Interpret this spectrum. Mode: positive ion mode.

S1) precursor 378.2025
over 25%: 86.0967 [C5H12N+] 120.0810 [C8H10N+] 132.1021 [C6H14NO2+] 143.1181 [C7H15N2O+] 162.0916 [C10H12NO+] 189.1238 [C8H17N2O3+]
up to 25%: 171.1138 [C8H15N2O2+] 177.0888 178.0918 190.0869 [C11H12NO2+] 208.1019 222.9948 247.1084 [C13H15N2O3+] 360.1910
Interpretation: C19H28N3O5+; most likely C19H27N3O5 as [M+H]+. No structure assigned. Likely class: Polypeptides. Estimated probability 1.00. Retention time: 5.3 min.
Possible structures for C19H27N3O5 [M+H]+ (probability): 0.19 CC(=O)NC(Cc1ccccc1)C(=O)NCC(=O)NC(CC(C)C)C(=O)O (in silico); 0.04 CCC(C)C(NC(=O)CNC(=O)C(Cc1ccccc1)NC(C)=O)C(=O)O (in silico); 0.77 none of these

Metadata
Source given for the study: AH 48
MS platform: Q Exactive
Dataset: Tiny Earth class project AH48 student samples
Tags: Tiny Earth, AH 48, student experiment
MassIVE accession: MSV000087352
